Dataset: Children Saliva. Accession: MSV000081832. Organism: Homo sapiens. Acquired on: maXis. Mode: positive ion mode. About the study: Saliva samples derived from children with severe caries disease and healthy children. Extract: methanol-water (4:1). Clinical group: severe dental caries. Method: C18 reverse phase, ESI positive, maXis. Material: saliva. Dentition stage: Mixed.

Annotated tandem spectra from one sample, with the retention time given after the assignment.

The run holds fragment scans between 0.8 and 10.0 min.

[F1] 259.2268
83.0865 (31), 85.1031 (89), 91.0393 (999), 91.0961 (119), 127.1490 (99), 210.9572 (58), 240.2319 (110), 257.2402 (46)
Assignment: C15H31O3+; most likely C15H30O3 as [M+H]+. No structure assigned. Elutes at 6.9 min.
Peaks:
127.1490 C9H19+ loss of C6H12O3
91.0393 C3H7O3+ loss of C12H24
Possible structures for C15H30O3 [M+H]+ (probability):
49% dodecyl 2-hydroxypropanoate, CCCCCCCCCCCCOC(=O)C(C)O
6% dodecyl 3-hydroxypropanoate, CCCCCCCCCCCCOC(=O)CCO
45% not listed

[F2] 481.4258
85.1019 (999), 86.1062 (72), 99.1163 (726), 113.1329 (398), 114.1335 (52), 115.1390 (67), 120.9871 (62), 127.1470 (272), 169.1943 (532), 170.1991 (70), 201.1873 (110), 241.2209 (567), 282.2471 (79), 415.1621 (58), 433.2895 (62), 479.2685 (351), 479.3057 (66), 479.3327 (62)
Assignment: The ion is C30H57O4+. Elutes at 7.8 min.
Peaks:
169.1943 C12H25+
127.1470 C9H19+
113.1329 C8H17+
99.1163 C7H15+
85.1019 C6H13+

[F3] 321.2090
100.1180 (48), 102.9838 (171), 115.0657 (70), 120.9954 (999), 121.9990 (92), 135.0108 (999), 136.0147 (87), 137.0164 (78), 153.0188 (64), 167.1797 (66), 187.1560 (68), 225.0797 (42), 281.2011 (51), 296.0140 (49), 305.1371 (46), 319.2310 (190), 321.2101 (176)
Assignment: C16H33O4S+; most likely C16H32O4S as [M+H]+. No structure assigned. Elutes at 7.1 min.
Peaks:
321.2101 C16H33O4S+ precursor
167.1797 C12H23+ loss of C4H10O4S
135.0108 C4H7O3S+ loss of C12H26O
120.9954 C3H5O3S+
102.9838 C3H3O2S+

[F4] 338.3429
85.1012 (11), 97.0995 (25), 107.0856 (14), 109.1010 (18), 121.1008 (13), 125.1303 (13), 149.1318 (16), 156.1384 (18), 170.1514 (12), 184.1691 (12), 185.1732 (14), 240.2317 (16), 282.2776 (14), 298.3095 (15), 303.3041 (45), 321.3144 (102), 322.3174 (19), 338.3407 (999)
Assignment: Lipid FA 22:1 amide (C22H43NO, [M+H]+); chains and positions are not fixed. Elutes at 8.2 min.
Peaks:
338.3407 C22H44NO+ precursor
321.3144 C22H41O+ loss of NH3
303.3041 C22H39+ loss of H2O + NH3
298.3095 C19H40NO+ loss of C3H4
282.2776 C18H36NO+ loss of C4H8
240.2317 C15H30NO+ loss of C7H14
184.1691 C11H22NO+ loss of C11H22
156.1384 C9H18NO+ loss of C13H26
149.1318 C11H17+ loss of C11H27NO
121.1008 C9H13+
109.1010 C8H13+
107.0856 C8H11+
85.1012 C6H13+

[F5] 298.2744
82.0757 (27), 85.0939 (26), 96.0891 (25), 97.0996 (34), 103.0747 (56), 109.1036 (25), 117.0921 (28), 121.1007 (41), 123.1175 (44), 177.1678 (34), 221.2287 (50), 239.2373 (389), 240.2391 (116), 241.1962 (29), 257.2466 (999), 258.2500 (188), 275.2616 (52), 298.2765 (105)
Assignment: The ion is C18H36NO2+. Elutes at 7.6 min.
Peaks:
298.2765 C18H36NO2+ precursor
257.2466 C16H33O2+ loss of C2H3N
239.2373 C16H31O+ loss of C2H5NO
123.1175 C9H15+ loss of C9H21NO2
121.1007 C9H13+ loss of C9H23NO2
103.0747 C5H11O2+ loss of C13H25N

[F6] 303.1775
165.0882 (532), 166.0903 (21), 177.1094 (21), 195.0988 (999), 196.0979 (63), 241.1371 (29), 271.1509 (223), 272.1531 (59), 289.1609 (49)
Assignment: The ion is C11H23N6O4+. Elutes at 2.7 min.
Peaks:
289.1609 C10H21N6O4+ loss of CH2
271.1509 C10H19N6O3+ loss of CH4O
195.0988 C9H13N3O2+•
165.0882 C6H9N6+ loss of C5H14O4

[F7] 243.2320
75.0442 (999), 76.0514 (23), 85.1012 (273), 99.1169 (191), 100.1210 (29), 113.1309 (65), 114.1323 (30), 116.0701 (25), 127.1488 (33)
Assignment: The ion is C15H31O2+. Elutes at 7.9 min.
Peaks:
99.1169 C7H15+ loss of C8H16O2
85.1012 C6H13+ loss of C9H18O2
75.0442 C3H7O2+ loss of C12H24
Possible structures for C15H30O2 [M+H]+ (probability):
29% Dodecyl propionate, CCCCCCCCCCCCOC(=O)CC
71% not listed

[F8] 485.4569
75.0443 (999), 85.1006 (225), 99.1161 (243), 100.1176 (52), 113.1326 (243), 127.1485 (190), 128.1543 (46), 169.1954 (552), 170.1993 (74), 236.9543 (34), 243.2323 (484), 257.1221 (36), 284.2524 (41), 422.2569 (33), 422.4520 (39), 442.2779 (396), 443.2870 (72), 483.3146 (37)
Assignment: The ion is C30H61O4+. Elutes at 7.9 min.
Peaks:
243.2323 C15H31O2+
169.1954 C12H25+
127.1485 C9H19+
113.1326 C8H17+
99.1161 C7H15+
85.1006 C6H13+
75.0443 C3H7O2+
Possible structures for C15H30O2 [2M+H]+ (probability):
23% Dodecyl propionate, CCCCCCCCCCCCOC(=O)CC
6% 2,5,7,7-tetramethyloctyl propanoate, CCC(=O)OCC(C)CCC(C)CC(C)(C)C
3% CCCCCC(CCCCC)COC(=O)CC (in silico)
3% 2-butyloctyl propanoate, CCCCCCC(CCCC)COC(=O)CC (in silico)
65% not listed

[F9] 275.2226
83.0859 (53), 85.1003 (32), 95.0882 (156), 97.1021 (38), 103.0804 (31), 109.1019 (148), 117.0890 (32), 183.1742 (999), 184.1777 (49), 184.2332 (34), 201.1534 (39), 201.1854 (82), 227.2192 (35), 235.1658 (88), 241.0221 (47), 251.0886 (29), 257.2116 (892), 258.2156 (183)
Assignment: Lipid MG 12:0 (C15H30O4, [M+H]+); chains and positions are not fixed. Elutes at 5.8 min.
Peaks:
257.2116 C15H29O3+ loss of H2O
201.1854 C12H25O2+ loss of C3H6O2
183.1742 C12H23O+ loss of C3H8O3
109.1019 C8H13+ loss of C7H18O4
83.0859 C6H11+ loss of C9H20O4

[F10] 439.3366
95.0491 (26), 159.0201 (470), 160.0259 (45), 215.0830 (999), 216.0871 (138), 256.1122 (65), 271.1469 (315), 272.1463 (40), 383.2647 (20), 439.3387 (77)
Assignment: C26H48O3P+; most likely C26H47O3P as [M+H]+. No structure assigned. Likely class: Benzene and substituted derivatives. Elutes at 8.8 min.
Peaks:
271.1469 C14H24O3P+ loss of C12H24
215.0830 C10H16O3P+
159.0201 C6H8O3P+
Possible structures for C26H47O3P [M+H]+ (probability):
46% (2,4-ditert-butylphenyl) dodecyl hydrogen phosphite, CCCCCCCCCCCCOP(O)Oc1ccc(C(C)(C)C)cc1C(C)(C)C
4% [dodecoxy(octoxy)phosphoryl]benzene, CCCCCCCCCCCCOP(=O)(OCCCCCCCC)c1ccccc1
50% not listed

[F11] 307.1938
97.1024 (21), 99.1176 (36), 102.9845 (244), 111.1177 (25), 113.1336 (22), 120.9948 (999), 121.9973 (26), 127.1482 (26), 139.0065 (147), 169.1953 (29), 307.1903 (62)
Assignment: C15H31O4S+; most likely C15H30O4S as [M+H]+. No structure assigned. Likely class: Sulfonyls. Elutes at 7.5 min.
Peaks:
307.1903 C15H31O4S+ precursor
139.0065 C3H7O4S+ loss of C12H24
120.9948 C3H5O3S+ loss of C12H26O
102.9845 C3H3O2S+

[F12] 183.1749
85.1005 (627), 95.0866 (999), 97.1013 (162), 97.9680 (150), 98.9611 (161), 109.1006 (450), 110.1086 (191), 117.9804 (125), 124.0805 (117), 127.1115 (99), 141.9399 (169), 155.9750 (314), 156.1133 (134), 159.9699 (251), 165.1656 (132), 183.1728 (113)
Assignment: C12H23O+; most likely C12H22O as [M+H]+. No structure assigned. Elutes at 6.2 min.
Peaks:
183.1728 C12H23O+ precursor
127.1115 C8H15O+ loss of C4H8
109.1006 C8H13+ loss of C4H10O
97.1013 C7H13+ loss of C5H10O
95.0866 C7H11+ loss of C5H12O
85.1005 C6H13+ loss of C6H10O
Possible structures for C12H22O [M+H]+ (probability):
38% Geosmin, CC1CCCC2(C)CCCCC12O
9% 6,10-dimethylbicyclo[4.4.0]decan-3-ol, CC1CCCC2(C)CCC(O)CC12
53% not listed

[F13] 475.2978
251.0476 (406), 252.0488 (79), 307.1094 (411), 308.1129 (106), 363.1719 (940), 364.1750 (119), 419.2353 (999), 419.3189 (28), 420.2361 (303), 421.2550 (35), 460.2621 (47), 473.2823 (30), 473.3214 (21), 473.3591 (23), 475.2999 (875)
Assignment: C28H44O4P+; most likely C28H43O4P as [M+H]+. No structure assigned. Elutes at 7.6 min.
Peaks:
475.2999 C28H44O4P+ precursor
419.2353 C24H36O4P+ loss of C4H8
363.1719 C20H28O4P+ loss of C8H16
307.1094 C16H20O4P+ loss of C12H24
Possible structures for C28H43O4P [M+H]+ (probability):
47% bis(2,4-ditert-butylphenyl) hydrogen phosphate, CC(C)(C)c1ccc(OP(=O)(O)Oc2ccc(C(C)(C)C)cc2C(C)(C)C)c(C(C)(C)C)c1
53% not listed

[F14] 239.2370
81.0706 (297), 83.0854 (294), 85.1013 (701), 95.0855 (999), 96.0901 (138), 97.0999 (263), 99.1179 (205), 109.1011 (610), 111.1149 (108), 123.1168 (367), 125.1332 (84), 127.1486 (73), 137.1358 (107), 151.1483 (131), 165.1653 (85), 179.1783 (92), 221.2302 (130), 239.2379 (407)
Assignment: The ion is C16H31O+. Likely class: Fatty Acyls. Elutes at 7.5 min.
Peaks:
239.2379 C16H31O+ precursor
179.1783 C13H23+ loss of C3H8O
151.1483 C11H19+ loss of C5H12O
127.1486 C9H19+ loss of C7H12O
125.1332 C9H17+ loss of C7H14O
123.1168 C9H15+ loss of C7H16O
109.1011 C8H13+ loss of C8H18O
95.0855 C7H11+ loss of C9H20O
85.1013 C6H13+ loss of C10H18O
83.0854 C6H11+ loss of C10H20O
81.0706 C6H9+ loss of C10H22O

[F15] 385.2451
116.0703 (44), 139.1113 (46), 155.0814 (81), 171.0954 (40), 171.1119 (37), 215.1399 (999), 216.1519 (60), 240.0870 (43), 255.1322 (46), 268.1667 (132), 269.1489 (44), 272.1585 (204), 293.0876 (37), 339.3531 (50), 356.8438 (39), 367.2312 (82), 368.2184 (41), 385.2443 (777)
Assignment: C18H33N4O5+; most likely C18H32N4O5 as [M+H]+. No structure assigned. Likely class: Polypeptides. Elutes at 2.4 min.
Peaks:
385.2443 C18H33N4O5+ precursor
368.2184 C18H30N3O5+ loss of NH3
367.2312 C18H31N4O4+ loss of H2O
272.1585 C12H22N3O4+ loss of C6H11NO
269.1489 C13H21N2O4+ loss of C5H12N2O
255.1322 C12H19N2O4+ loss of C6H14N2O
240.0870 C11H14NO5+ loss of C7H19N3
215.1399 C10H19N2O3+ loss of C8H14N2O2
155.0814 C7H11N2O2+
139.1113 C9H15O+
116.0703 C5H10NO2+
Possible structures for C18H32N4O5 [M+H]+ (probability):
8% CC(C)CC(N)C(=O)NCC(=O)N1CCCC1C(=O)NC(C(=O)O)C(C)C (in silico)
7% CCC(C)C(N)C(=O)NCC(=O)N1CCCC1C(=O)NC(C(=O)O)C(C)C (in silico)
85% not listed

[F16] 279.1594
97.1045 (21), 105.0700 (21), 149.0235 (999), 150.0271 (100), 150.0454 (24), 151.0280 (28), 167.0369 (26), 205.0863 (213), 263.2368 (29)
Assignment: The ion is C16H23O4+. Elutes at 6.2 min.
Peaks:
205.0863 C12H13O3+ loss of C4H10O
149.0235 C8H5O3+ loss of C8H18O

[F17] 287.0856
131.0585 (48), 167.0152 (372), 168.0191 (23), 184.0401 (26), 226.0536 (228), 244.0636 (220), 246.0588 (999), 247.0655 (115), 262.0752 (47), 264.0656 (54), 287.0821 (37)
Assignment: The ion is C12H16FN2O3S+. This ion alone may not settle the call. Elutes at 3.5 min.
Peaks:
247.0655 C10H14FNO3S+•
246.0588 C10H13FNO3S+ loss of C2H3N
226.0536 C10H12NO3S+ loss of C2H4FN
167.0152 C8H7O2S+ loss of C4H9FN2O

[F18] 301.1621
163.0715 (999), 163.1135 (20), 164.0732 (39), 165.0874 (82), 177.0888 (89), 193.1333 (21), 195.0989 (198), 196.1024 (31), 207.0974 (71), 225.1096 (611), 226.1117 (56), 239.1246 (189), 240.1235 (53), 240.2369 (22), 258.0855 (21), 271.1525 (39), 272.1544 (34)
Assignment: C11H21N6O4+; most likely C11H20N6O4 as [M+H]+. No structure assigned. Elutes at 3.0 min.
Peaks:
239.1246 C9H15N6O2+ loss of C2H6O2
225.1096 C8H13N6O2+ loss of C3H8O2
207.0974 C8H11N6O+ loss of C3H10O3
195.0989 C7H11N6O+ loss of C4H10O3
Possible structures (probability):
18% COCNc1nc(N(CO)COC)nc(N(CO)COC)n1 as [M+H-H2O]+
7% COCNc1nc(NC(C)=O)nc(N(COC)COC)n1 as [M+H]+
6% COCN(CO)c1nc(NCO)nc(N(COC)COC)n1 as [M+H-H2O]+
4% COCNc1nc(N(C)COC)nc(N(C=O)COC)n1 as [M+H]+
65% not listed

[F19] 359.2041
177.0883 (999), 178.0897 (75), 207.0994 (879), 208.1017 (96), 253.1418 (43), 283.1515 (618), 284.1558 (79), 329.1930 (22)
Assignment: The ion is C14H27N6O5+. Likely class: Organonitrogen compounds. Elutes at 3.9 min.
Peaks:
283.1515 C11H19N6O3+ loss of C3H8O2
207.0994 C10H13N3O2+•
177.0883 C7H9N6+ loss of C7H18O5
Possible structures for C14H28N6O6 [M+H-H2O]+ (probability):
30% COCN(CO)c1nc(N(COC)COC)nc(N(COC)COC)n1
70% not listed

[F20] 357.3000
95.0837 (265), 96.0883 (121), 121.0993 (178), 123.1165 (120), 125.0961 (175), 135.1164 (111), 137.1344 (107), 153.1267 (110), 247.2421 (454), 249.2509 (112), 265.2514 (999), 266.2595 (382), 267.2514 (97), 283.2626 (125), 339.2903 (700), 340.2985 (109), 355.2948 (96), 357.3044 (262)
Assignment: C21H41O4+; most likely C21H40O4 as [M+H]+. No structure assigned. Elutes at 7.3 min.
Peaks:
339.2903 C21H39O3+ loss of H2O
283.2626 C18H35O2+ loss of C3H6O2
265.2514 C18H33O+ loss of C3H8O3
247.2421 C18H31+ loss of C3H10O4
153.1267 C10H17O+
135.1164 C10H15+
125.0961 C8H13O+
123.1165 C9H15+

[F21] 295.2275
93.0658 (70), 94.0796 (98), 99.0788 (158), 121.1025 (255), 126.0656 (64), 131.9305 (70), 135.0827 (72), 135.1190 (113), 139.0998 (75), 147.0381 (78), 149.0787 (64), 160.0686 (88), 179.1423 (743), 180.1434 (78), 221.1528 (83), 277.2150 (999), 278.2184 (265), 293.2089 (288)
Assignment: C18H31O3+; most likely C18H30O3 as [M+H]+. No structure assigned. Elutes at 6.0 min.
Peaks:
277.2150 C18H29O2+ loss of H2O
221.1528 C14H21O2+ loss of C4H10O
179.1423 C12H19O+ loss of C6H12O2
